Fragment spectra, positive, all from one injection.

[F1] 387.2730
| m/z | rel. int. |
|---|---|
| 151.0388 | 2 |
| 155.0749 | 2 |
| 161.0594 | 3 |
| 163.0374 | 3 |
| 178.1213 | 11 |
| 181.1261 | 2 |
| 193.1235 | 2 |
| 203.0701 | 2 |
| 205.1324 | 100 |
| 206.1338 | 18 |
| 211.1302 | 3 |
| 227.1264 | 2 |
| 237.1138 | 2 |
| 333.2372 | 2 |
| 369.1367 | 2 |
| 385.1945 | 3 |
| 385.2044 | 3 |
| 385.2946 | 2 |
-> Ion formula C20H36N4NaO2+; adduct and structure open. Confidence 0.98. tR 213 s.

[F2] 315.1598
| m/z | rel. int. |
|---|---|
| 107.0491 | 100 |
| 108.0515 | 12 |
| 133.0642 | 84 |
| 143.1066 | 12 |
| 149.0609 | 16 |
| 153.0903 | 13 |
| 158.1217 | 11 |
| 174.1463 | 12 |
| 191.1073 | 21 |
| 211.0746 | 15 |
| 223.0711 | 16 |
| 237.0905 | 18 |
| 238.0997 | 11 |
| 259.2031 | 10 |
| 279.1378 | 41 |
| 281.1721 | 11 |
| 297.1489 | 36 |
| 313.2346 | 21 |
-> Ion formula C19H23O4+; adduct and structure open. Confidence 1.00. tR 215 s.
Annotated peaks: 107.0491: C7H7O+; 133.0642: C9H9O+ (C10H14O3 lost); 143.1066: C8H15O2+ (C11H8O2 lost); 153.0903: C9H13O2+ (C10H10O2 lost); 191.1073: C12H15O2+ (C7H8O2 lost); 211.0746: C14H11O2+ (C5H12O2 lost); 237.0905: C16H13O2+ (C3H10O2 lost); 238.0997: C16H14O2+•; 279.1378: C19H19O2+ (2 H2O lost); 297.1489: C19H21O3+ (H2O lost)

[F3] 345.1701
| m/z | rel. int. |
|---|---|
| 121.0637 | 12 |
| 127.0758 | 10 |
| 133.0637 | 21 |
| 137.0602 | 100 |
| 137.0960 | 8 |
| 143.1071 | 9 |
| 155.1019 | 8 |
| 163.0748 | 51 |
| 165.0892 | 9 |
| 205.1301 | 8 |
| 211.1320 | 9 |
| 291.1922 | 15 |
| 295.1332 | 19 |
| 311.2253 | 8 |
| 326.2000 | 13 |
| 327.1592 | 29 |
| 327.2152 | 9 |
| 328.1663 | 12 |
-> Ion formula C20H25O5+; adduct and structure open. Confidence 1.00. tR 216 s.
Annotated peaks: 127.0758: C7H11O2+; 137.0602: C8H9O2+; 137.0960: C9H13O+; 143.1071: C8H15O2+; 163.0748: C10H11O2+ (C10H14O3 lost); 211.1320: C12H19O3+ (C8H6O2 lost); 295.1332: C19H19O3+ (CH6O2 lost); 327.1592: C20H23O4+ (H2O lost); 328.1663: C20H24O4+•
Structure candidates, most likely first: Secoisolariciresinol, COc1cc(CC(CO)C(CO)Cc2ccc(O)c(OC)c2)ccc1O as [M+H-H2O]+ (0.06); 3,4-Divanillyltetrahydrofuran, COc1cc(CC2COCC2Cc2ccc(O)c(OC)c2)ccc1O as [M+H]+ (0.05); other (0.89)

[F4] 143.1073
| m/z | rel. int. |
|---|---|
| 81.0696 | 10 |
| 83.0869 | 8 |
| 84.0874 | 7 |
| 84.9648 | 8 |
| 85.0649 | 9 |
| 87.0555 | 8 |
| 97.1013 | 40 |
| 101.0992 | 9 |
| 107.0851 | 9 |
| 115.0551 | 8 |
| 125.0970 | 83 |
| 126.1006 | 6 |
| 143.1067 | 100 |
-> Ion C8H15O2+, likely [M+H]+ of C8H14O2; structure open. Class: Lactones. Confidence 0.95. tR 217 s.
Annotated peaks: 81.0696: C6H9+ (C2H6O2 lost); 85.0649: C5H9O+ (C3H6O lost); 97.1013: C7H13+ (CH2O2 lost); 107.0851: C8H11+ (2 H2O lost); 125.0970: C8H13O+ (H2O lost); 143.1067: C8H15O2+ precursor
Structure candidates for C8H14O2 [M+H]+, most likely first: CCCC1CCCC(=O)O1 (0.38); gamma-Octanolactone, CCCCC1CCC(=O)O1 (0.12); other (0.50)

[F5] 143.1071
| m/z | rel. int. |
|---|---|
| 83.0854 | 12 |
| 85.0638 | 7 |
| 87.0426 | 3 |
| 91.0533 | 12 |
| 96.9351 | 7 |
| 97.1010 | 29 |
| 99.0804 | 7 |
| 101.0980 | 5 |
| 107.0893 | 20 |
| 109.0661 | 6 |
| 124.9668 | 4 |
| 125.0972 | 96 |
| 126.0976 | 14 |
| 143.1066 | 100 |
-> Ion C8H15O2+, likely [M+H]+ of C8H14O2; structure open. Class: Lactones. Confidence 0.96. tR 218 s.
Annotated peaks: 83.0854: C6H11+ (C2H4O2 lost); 85.0638: C5H9O+ (C3H6O lost); 91.0533: C7H7+ (CH8O2 lost); 97.1010: C7H13+ (CH2O2 lost); 99.0804: C6H11O+ (C2H4O lost); 125.0972: C8H13O+ (H2O lost); 143.1066: C8H15O2+ precursor
Structure candidates for C8H14O2 [M+H]+, most likely first: CCCC1CCCC(=O)O1 (0.38); gamma-Octanolactone, CCCCC1CCC(=O)O1 (0.12); other (0.50)

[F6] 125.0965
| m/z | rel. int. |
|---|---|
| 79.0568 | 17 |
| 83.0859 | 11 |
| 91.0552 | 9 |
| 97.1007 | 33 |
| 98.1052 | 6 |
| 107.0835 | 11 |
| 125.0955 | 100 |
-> Ion formula C8H13O+; adduct and structure open. Confidence 1.00. tR 221 s.
Annotated peaks: 83.0859: C6H11+ (C2H2O lost); 91.0552: C7H7+ (CH6O lost); 97.1007: C7H13+ (CO lost); 125.0955: C8H13O+ precursor

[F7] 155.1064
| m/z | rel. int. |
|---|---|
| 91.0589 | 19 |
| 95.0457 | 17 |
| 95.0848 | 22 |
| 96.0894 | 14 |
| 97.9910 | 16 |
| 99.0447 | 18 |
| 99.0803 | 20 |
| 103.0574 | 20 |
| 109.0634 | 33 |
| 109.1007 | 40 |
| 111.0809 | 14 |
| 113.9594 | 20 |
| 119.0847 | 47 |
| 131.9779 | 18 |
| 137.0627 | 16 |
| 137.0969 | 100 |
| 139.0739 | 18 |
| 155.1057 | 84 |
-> Ion formula C9H15O2+; adduct and structure open. Possibly formed in the source. Confidence 1.00. tR 225 s.
Annotated peaks: 95.0848: C7H11+ (C2H4O2 lost); 99.0447: C5H7O2+ (C4H8 lost); 99.0803: C6H11O+ (C3H4O lost); 109.1007: C8H13+ (CH2O2 lost); 111.0809: C7H11O+ (C2H4O lost); 119.0847: C9H11+ (2 H2O lost); 137.0969: C9H13O+ (H2O lost); 155.1057: C9H15O2+ precursor

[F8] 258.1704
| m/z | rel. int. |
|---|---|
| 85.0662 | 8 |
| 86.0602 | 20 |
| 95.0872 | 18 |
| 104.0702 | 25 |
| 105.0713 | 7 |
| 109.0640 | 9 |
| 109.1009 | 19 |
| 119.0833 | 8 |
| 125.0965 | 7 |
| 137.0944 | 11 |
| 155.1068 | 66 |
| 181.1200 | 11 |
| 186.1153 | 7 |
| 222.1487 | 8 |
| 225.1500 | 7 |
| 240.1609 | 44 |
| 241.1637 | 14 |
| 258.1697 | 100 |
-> Ion formula C13H24NO4+; adduct and structure open. Confidence 0.93. tR 226 s.
Annotated peaks: 86.0602: C4H8NO+ (C9H16O3 lost); 104.0702: C4H10NO2+ (C9H14O2 lost); 109.0640: C7H9O+ (C6H15NO3 lost); 109.1009: C8H13+ (C5H11NO4 lost); 125.0965: C8H13O+ (C5H11NO3 lost); 155.1068: C9H15O2+ (C4H9NO2 lost); 222.1487: C13H20NO2+ (2 H2O lost); 240.1609: C13H22NO3+ (H2O lost); 258.1697: C13H24NO4+ precursor

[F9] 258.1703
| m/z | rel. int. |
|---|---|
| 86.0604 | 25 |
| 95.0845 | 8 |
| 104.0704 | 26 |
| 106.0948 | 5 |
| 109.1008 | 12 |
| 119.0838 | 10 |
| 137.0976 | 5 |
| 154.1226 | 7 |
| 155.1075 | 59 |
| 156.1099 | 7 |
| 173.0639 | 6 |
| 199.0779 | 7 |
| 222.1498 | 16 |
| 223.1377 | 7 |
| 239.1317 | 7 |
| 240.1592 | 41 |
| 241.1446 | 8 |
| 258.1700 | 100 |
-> Ion C13H24NO4+, likely [M+H]+ of C13H23NO4; structure open. Confidence 0.92. tR 227 s.
Annotated peaks: 86.0604: C4H8NO+ (C9H16O3 lost); 95.0845: C7H11+ (C6H13NO4 lost); 104.0704: C4H10NO2+ (C9H14O2 lost); 109.1008: C8H13+ (C5H11NO4 lost); 154.1226: C9H16NO+ (C4H8O3 lost); 155.1075: C9H15O2+ (C4H9NO2 lost); 222.1498: C13H20NO2+ (2 H2O lost); 240.1592: C13H22NO3+ (H2O lost); 241.1446: C13H21O4+ (NH3 lost); 258.1700: C13H24NO4+ precursor
Structure candidates for C13H23NO4 [M+H]+, most likely first: CC(=O)CCCCCCC(=O)NCCCC(=O)O (in silico) (0.12); other (0.88)

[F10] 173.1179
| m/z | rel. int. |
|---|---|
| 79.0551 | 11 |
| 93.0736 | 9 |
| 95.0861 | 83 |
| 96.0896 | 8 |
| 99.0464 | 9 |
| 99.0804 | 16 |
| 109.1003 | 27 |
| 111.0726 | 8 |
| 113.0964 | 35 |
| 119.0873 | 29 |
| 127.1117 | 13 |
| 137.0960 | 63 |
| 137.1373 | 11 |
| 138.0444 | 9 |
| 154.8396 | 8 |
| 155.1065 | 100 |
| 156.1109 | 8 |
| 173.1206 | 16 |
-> Ion C9H17O3+, likely [M+H]+ of C9H16O3; structure open. Confidence 0.92. tR 231 s.
Annotated peaks: 79.0551: C6H7+ (C3H10O3 lost); 95.0861: C7H11+ (C2H6O3 lost); 99.0804: C6H11O+ (C3H6O2 lost); 109.1003: C8H13+ (CH2O2 + H2O lost); 113.0964: C7H13O+ (C2H4O2 lost); 127.1117: C8H15O+ (CH2O2 lost); 137.0960: C9H13O+ (2 H2O lost); 155.1065: C9H15O2+ (H2O lost)
Structure candidates for C9H16O3 [M+H]+, most likely first: 4-oxononanoic acid, CCCCCC(=O)CCC(=O)O (0.19); 6-(2-hydroxybutyl)oxan-2-one, CCC(O)CC1CCCC(=O)O1 (0.06); other (0.75)

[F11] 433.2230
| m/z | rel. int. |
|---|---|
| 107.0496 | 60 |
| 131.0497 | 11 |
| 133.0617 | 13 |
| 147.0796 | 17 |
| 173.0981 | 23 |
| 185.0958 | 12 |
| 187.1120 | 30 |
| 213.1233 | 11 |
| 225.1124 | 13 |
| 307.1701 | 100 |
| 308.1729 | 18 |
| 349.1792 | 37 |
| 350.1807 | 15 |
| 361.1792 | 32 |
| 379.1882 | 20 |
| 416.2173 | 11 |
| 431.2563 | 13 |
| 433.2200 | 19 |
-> Ion C24H33O7+, likely [M+H]+ of C24H32O7; structure open. Confidence 0.95. tR 232 s.
Annotated peaks: 107.0496: C7H7O+; 131.0497: C9H7O+; 147.0796: C10H11O+; 185.0958: C13H13O+; 187.1120: C13H15O+; 225.1124: C12H17O4+; 307.1701: C21H23O2+ (C3H10O5 lost); 349.1792: C23H25O3+ (CH8O4 lost); 361.1792: C24H25O3+ (H8O4 lost); 379.1882: C24H27O4+ (3 H2O lost); 416.2173: C24H32O6+•; 433.2200: C24H33O7+ precursor

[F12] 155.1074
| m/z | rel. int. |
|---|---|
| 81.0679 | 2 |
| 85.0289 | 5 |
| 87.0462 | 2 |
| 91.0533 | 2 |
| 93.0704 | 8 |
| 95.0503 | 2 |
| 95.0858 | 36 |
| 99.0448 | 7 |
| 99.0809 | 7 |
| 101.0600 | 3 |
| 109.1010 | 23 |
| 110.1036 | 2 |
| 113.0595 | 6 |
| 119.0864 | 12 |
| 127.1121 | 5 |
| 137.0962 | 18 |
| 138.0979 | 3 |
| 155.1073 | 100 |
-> Ion formula C9H15O2+; adduct and structure open. Confidence 1.00. tR 233 s.
Annotated peaks: 85.0289: C4H5O2+ (C5H10 lost); 91.0533: C7H7+ (C2H8O2 lost); 93.0704: C7H9+ (C2H6O2 lost); 95.0858: C7H11+ (C2H4O2 lost); 99.0448: C5H7O2+ (C4H8 lost); 99.0809: C6H11O+ (C3H4O lost); 101.0600: C5H9O2+ (C4H6 lost); 109.1010: C8H13+ (CH2O2 lost); 113.0595: C6H9O2+ (C3H6 lost); 119.0864: C9H11+ (2 H2O lost); 127.1121: C8H15O+ (CO lost); 137.0962: C9H13O+ (H2O lost); 155.1073: C9H15O2+ precursor

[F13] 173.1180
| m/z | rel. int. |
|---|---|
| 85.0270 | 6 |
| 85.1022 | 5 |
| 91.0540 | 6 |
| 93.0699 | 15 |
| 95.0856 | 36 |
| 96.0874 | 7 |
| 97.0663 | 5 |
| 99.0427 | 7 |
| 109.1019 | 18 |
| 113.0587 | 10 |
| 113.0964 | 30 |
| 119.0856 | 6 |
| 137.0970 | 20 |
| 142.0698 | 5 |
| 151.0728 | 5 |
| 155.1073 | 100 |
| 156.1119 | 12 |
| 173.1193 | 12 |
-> Ion formula C9H17O3+; adduct and structure open. Confidence 1.00. tR 233 s.
Annotated peaks: 85.1022: C6H13+ (C3H4O3 lost); 91.0540: C7H7+ (C2H10O3 lost); 93.0699: C7H9+ (C2H8O3 lost); 95.0856: C7H11+ (C2H6O3 lost); 109.1019: C8H13+ (CH2O2 + H2O lost); 113.0587: C6H9O2+ (C3H8O lost); 113.0964: C7H13O+ (C2H4O2 lost); 119.0856: C9H11+ (3 H2O lost); 137.0970: C9H13O+ (2 H2O lost); 155.1073: C9H15O2+ (H2O lost)

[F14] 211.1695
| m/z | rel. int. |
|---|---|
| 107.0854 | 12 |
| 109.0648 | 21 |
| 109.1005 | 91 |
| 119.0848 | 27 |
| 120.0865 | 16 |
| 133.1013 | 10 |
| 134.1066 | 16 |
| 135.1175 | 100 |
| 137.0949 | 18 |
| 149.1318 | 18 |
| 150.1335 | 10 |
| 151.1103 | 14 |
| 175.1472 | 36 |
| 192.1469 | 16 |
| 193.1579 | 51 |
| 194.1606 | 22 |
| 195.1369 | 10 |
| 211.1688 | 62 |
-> Ion C13H23O2+, likely [M+H]+ of C13H22O2; structure open. Confidence 0.92. tR 235 s.
Annotated peaks: 107.0854: C8H11+ (C5H12O2 lost); 109.0648: C7H9O+ (C6H14O lost); 109.1005: C8H13+ (C5H10O2 lost); 133.1013: C10H13+ (C3H10O2 lost); 135.1175: C10H15+ (C3H8O2 lost); 149.1318: C11H17+ (C2H6O2 lost); 175.1472: C13H19+ (2 H2O lost); 193.1579: C13H21O+ (H2O lost); 195.1369: C12H19O2+ (CH4 lost); 211.1688: C13H23O2+ precursor

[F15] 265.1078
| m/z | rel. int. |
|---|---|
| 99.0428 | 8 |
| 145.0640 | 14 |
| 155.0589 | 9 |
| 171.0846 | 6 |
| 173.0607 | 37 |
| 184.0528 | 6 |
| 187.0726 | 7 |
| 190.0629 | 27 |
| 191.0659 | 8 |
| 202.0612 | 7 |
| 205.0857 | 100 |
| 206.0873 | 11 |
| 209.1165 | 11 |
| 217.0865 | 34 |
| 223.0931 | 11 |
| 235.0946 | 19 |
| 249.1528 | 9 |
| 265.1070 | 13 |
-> Ion formula C14H17O5+; adduct and structure open. Confidence 0.99. tR 237 s.
Annotated peaks: 145.0640: C10H9O+ (C4H8O4 lost); 173.0607: C11H9O2+ (C3H8O3 lost); 190.0629: C11H10O3+•; 205.0857: C12H13O3+ (C2H4O2 lost); 209.1165: C12H17O3+ (C2O2 lost); 217.0865: C13H13O3+ (CH4O2 lost); 265.1070: C14H17O5+ precursor

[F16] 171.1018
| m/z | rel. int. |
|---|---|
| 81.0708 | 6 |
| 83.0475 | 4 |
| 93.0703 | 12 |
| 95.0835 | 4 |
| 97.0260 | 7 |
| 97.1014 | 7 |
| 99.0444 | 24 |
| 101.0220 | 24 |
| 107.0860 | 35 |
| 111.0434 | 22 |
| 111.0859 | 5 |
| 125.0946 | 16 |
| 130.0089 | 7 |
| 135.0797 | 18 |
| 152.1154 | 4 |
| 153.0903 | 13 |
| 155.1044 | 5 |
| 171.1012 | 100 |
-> Ion C9H15O3+, likely [M+H]+ of C9H14O3; structure open. Confidence 0.92. tR 255 s.
Annotated peaks: 81.0708: C6H9+ (C3H6O3 lost); 93.0703: C7H9+ (C2H6O3 lost); 97.1014: C7H13+ (C2H2O3 lost); 99.0444: C5H7O2+ (C4H8O lost); 107.0860: C8H11+ (CH2O2 + H2O lost); 111.0434: C6H7O2+ (C3H8O lost); 135.0797: C9H11O+ (2 H2O lost); 153.0903: C9H13O2+ (H2O lost); 171.1012: C9H15O3+ precursor

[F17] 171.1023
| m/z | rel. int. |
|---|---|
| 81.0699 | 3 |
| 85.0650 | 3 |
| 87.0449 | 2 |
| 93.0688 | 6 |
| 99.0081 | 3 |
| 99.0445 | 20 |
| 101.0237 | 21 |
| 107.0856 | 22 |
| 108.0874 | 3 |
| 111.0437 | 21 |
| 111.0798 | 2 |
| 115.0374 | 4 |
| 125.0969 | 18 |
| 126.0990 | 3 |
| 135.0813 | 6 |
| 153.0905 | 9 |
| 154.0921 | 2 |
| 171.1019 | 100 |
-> Ion formula C9H15O3+; adduct and structure open. Confidence 1.00. tR 262 s.
Annotated peaks: 81.0699: C6H9+ (C3H6O3 lost); 85.0650: C5H9O+ (C4H6O2 lost); 87.0449: C4H7O2+ (C5H8O lost); 93.0688: C7H9+ (C2H6O3 lost); 99.0081: C4H3O3+ (C5H12 lost); 99.0445: C5H7O2+ (C4H8O lost); 101.0237: C4H5O3+ (C5H10 lost); 107.0856: C8H11+ (CH2O2 + H2O lost); 111.0437: C6H7O2+ (C3H8O lost); 111.0798: C7H11O+ (C2H4O2 lost); 125.0969: C8H13O+ (CH2O2 lost); 135.0813: C9H11O+ (2 H2O lost); 153.0905: C9H13O2+ (H2O lost); 171.1019: C9H15O3+ precursor

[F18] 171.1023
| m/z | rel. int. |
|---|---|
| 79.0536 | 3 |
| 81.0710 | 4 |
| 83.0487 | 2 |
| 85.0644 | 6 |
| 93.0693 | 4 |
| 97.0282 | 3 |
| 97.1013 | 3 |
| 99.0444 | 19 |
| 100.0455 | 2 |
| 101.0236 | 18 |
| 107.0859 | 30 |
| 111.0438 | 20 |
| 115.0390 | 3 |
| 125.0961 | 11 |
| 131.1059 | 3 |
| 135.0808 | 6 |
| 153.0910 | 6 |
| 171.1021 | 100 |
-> Ion formula C9H15O3+; adduct and structure open. Confidence 1.00. tR 263 s.
Annotated peaks: 79.0536: C6H7+ (C3H8O3 lost); 83.0487: C5H7O+ (C4H8O2 lost); 85.0644: C5H9O+ (C4H6O2 lost); 93.0693: C7H9+ (C2H6O3 lost); 97.0282: C5H5O2+ (C4H10O lost); 97.1013: C7H13+ (C2H2O3 lost); 99.0444: C5H7O2+ (C4H8O lost); 101.0236: C4H5O3+ (C5H10 lost); 107.0859: C8H11+ (CH2O2 + H2O lost); 111.0438: C6H7O2+ (C3H8O lost); 115.0390: C5H7O3+ (C4H8 lost); 125.0961: C8H13O+ (CH2O2 lost); 135.0808: C9H11O+ (2 H2O lost); 153.0910: C9H13O2+ (H2O lost); 171.1021: C9H15O3+ precursor

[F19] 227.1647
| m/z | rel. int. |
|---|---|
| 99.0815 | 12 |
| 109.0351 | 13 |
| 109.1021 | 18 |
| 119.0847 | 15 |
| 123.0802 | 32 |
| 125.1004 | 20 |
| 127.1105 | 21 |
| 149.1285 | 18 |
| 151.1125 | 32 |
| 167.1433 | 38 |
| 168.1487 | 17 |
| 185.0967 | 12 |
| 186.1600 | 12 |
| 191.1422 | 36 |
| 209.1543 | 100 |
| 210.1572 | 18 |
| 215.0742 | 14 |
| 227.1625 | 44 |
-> Ion formula C13H23O3+; adduct and structure open. Confidence 0.99. tR 273 s.
Annotated peaks: 99.0815: C6H11O+ (C7H12O2 lost); 109.1021: C8H13+ (C5H10O3 lost); 119.0847: C9H11+ (C4H12O3 lost); 123.0802: C8H11O+ (C5H12O2 lost); 151.1125: C10H15O+ (C3H8O2 lost); 167.1433: C11H19O+ (C2H4O2 lost); 191.1422: C13H19O+ (2 H2O lost); 209.1543: C13H21O2+ (H2O lost); 227.1625: C13H23O3+ precursor

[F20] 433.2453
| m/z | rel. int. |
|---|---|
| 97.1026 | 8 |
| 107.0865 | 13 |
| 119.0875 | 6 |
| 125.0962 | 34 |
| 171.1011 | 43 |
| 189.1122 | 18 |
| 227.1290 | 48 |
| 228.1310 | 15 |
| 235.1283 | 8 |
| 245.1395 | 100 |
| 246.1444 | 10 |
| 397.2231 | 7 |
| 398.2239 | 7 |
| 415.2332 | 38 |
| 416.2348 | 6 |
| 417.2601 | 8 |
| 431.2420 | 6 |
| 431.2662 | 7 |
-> Ion formula probably C21H37O9+. tR 274 s.
Annotated peaks: 107.0865: C8H11+; 125.0962: C8H13O+; 171.1011: C9H15O3+; 189.1122: C9H17O4+; 227.1290: C12H19O4+; 245.1395: C12H21O5+ (C9H16O4 lost); 397.2231: C21H33O7+ (2 H2O lost); 415.2332: C21H35O8+ (H2O lost)

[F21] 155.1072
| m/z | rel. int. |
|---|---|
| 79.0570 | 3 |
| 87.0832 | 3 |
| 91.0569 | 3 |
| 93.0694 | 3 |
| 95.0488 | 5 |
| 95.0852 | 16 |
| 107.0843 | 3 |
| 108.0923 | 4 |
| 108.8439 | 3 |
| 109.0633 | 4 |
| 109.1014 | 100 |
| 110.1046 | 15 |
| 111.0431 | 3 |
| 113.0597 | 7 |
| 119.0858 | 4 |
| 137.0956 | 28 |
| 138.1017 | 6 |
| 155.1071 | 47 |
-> Ion formula C9H15O2+; adduct and structure open. Confidence 1.00. tR 277 s.
Annotated peaks: 95.0488: C6H7O+ (C3H8O lost); 95.0852: C7H11+ (C2H4O2 lost); 109.1014: C8H13+ (CH2O2 lost); 113.0597: C6H9O2+ (C3H6 lost); 119.0858: C9H11+ (2 H2O lost); 137.0956: C9H13O+ (H2O lost); 155.1071: C9H15O2+ precursor

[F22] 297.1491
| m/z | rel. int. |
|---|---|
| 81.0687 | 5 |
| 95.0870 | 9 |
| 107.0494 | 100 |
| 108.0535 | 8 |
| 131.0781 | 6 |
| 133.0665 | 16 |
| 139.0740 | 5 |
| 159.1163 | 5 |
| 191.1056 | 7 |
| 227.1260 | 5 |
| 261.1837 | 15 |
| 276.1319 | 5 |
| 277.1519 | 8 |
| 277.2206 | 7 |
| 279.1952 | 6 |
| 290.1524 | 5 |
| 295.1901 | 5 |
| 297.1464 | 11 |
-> Ion formula C19H21O3+; adduct and structure open. Confidence 1.00. tR 284 s.
Annotated peaks: 107.0494: C7H7O+ (C12H14O2 lost); 159.1163: C12H15+ (C7H6O3 lost); 191.1056: C12H15O2+ (C7H6O lost); 297.1464: C19H21O3+ precursor
Structure candidates for C19H20O3 [M+H]+, most likely first: Platyphyllenone, O=C(C=CCCc1ccc(O)cc1)CCc1ccc(O)cc1 (0.18); other (0.82)

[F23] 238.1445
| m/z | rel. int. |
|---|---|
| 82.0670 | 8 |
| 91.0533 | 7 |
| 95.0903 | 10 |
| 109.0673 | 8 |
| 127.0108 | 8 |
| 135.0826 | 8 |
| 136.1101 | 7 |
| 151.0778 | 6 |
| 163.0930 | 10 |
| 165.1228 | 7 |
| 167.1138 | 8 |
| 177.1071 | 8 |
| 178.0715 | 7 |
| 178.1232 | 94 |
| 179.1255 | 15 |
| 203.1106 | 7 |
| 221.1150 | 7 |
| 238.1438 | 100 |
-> Ion formula C13H20NO3+; adduct and structure open. Confidence 0.92. tR 284 s.
Annotated peaks: 91.0533: C7H7+ (C6H13NO3 lost); 178.1232: C11H16NO+ (C2H4O2 lost); 238.1438: C13H20NO3+ precursor

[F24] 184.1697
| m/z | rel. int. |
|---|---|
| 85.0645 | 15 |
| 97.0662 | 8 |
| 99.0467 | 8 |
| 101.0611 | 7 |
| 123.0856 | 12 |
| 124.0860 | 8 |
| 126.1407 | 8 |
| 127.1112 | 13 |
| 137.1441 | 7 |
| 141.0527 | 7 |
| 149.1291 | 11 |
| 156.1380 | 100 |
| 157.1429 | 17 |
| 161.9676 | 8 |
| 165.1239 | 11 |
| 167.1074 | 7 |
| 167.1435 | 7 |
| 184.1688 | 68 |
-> Ion C11H22NO+, likely [M+H]+ of C11H21NO; structure open. Confidence 0.94. tR 292 s.
Annotated peaks: 85.0645: C5H9O+ (C6H13N lost); 127.1112: C8H15O+ (C3H7N lost); 156.1380: C9H18NO+ (C2H4 lost); 167.1435: C11H19O+ (NH3 lost); 184.1688: C11H22NO+ precursor

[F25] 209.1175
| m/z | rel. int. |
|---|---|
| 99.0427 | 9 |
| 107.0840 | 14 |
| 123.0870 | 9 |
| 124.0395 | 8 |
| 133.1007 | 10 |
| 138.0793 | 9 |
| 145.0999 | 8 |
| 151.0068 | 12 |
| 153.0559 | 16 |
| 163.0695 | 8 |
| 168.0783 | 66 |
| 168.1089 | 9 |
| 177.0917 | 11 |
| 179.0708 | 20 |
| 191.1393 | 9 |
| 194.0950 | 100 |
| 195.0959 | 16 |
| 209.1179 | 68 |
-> Ion formula C12H17O3+; adduct and structure open. Confidence 1.00. tR 305 s.
Annotated peaks: 133.1007: C10H13+ (C2H4O3 lost); 168.0783: C9H12O3+•; 177.0917: C11H13O2+ (CH4O lost); 179.0708: C10H11O3+ (C2H6 lost); 194.0950: C11H14O3+•; 209.1179: C12H17O3+ precursor
Structure candidates for C12H16O3 [M+H]+, most likely first: Elemicin, C=CCc1cc(OC)c(OC)c(OC)c1 (0.23); alpha-Asarone, CC=Cc1cc(OC)c(OC)cc1OC (0.15); gamma-Asarone, C=CCc1cc(OC)c(OC)cc1OC (0.13); 2,4-dimethoxy-3-methyl-6-prop-2-enylphenol, C=CCc1cc(OC)c(C)c(OC)c1O (0.04); 1,3,5-trimethoxy-2-prop-2-enylbenzene, C=CCc1c(OC)cc(OC)cc1OC (0.04); other (0.41)

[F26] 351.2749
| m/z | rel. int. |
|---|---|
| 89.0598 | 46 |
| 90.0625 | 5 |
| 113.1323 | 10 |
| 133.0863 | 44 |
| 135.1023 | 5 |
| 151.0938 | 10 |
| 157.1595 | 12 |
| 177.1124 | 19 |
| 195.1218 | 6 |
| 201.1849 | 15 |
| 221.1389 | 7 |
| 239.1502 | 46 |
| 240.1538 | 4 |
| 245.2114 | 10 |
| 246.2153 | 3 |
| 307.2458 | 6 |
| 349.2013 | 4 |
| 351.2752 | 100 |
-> Ion C18H39O6+, likely [M+H]+ of C18H38O6; structure open. Class: Organooxygen compounds. Confidence 0.98. tR 328 s.
Annotated peaks: 89.0598: C4H9O2+; 113.1323: C8H17+; 133.0863: C6H13O3+; 135.1023: C6H15O3+; 157.1595: C10H21O+ (C8H18O5 lost); 177.1124: C8H17O4+ (C10H22O2 lost); 195.1218: C8H19O5+ (C10H20O lost); 201.1849: C12H25O2+ (C6H14O4 lost); 221.1389: C10H21O5+ (C8H18O lost); 239.1502: C10H23O6+ (C8H16 lost); 245.2114: C14H29O3+ (C4H10O3 lost); 351.2752: C18H39O6+ precursor
Structure candidates for C18H38O6 [M+H]+, most likely first: 3,6,9,12,15-Pentaoxatricosan-1-ol, CCCCCCCCOCCOCCOCCOCCOCCO (0.27); other (0.73)

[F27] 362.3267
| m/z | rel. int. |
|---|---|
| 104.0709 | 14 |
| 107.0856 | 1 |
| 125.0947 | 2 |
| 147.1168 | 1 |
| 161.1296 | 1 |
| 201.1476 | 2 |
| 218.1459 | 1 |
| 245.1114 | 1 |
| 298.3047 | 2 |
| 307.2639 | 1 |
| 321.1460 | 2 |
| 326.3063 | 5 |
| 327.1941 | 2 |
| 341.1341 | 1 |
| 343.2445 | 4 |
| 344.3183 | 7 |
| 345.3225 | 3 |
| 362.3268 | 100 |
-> Ion formula C20H44NO4+; adduct and structure open. Confidence 0.90. tR 342 s.
Annotated peaks: 104.0709: C4H10NO2+; 107.0856: C8H11+; 147.1168: C11H15+; 326.3063: C20H40NO2+ (2 H2O lost); 362.3268: C20H44NO4+ precursor
Structure candidates for C20H43NO4 [M+H]+, most likely first: 2-hydroxy-N,N-bis(2-hydroxyethyl)hexadecan-1-amine oxide, CCCCCCCCCCCCCCC(O)C[N+]([O-])(CCO)CCO (0.11); CC(C)CCCCCCCCCCOCCC[N+]([O-])(CCO)CCO (0.03); N,N-bis(2-hydroxyethyl)-3-tridecoxypropan-1-amine oxide, CCCCCCCCCCCCCOCCC[N+]([O-])(CCO)CCO (0.03); other (0.83)

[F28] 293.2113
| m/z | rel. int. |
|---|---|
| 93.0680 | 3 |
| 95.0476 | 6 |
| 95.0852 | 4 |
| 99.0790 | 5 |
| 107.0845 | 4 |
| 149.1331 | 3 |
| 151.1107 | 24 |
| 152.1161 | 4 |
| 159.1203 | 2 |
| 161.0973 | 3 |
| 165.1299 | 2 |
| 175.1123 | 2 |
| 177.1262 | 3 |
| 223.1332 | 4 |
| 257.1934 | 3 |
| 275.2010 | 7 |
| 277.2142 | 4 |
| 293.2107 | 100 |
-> Ion formula C18H29O3+; adduct and structure open. Confidence 0.99. tR 356 s.
Annotated peaks: 95.0852: C7H11+ (C11H18O3 lost); 107.0845: C8H11+ (C10H18O3 lost); 149.1331: C11H17+ (C7H12O3 lost); 151.1107: C10H15O+ (C8H14O2 lost); 175.1123: C12H15O+ (C6H14O2 lost); 223.1332: C13H19O3+ (C5H10 lost); 275.2010: C18H27O2+ (H2O lost); 293.2107: C18H29O3+ precursor

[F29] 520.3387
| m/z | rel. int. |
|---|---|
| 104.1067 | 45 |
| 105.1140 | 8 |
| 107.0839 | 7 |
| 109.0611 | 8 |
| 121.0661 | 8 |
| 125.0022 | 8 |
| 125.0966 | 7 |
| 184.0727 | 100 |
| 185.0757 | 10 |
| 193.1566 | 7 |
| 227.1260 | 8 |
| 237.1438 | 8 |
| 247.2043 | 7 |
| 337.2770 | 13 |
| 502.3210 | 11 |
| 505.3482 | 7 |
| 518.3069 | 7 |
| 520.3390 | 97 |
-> Fragments are those of a lysophosphatidylcholine. Mass fits LPC 18:2, C26H50NO7P, as [M+H]+. tR 356 s.
Annotated peaks: 104.1067: C5H14NO+; 125.0966: C8H13O+; 184.0727: C5H15NO4P+; 247.2043: C17H27O+; 337.2770: C24H35N+•; 520.3390: C26H51NO7P+ precursor

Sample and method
Listed for the study as a whole: Homo sapiens, environmental samples
Acquired on: maXis
Preparation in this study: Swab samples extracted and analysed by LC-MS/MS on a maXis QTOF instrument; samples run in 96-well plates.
Study design: Untargeted MS/MS of swabs from human skin (hand) and from surfaces in their homes (walls and floors of living room, bedroom, kitchen, bathroom) in Amazon cities. The design allows comparing body skin with house surfaces and surfaces between rooms and cities.
Sample: material: house wall surface
Dataset: Amazon skin and environmental samples
Accession: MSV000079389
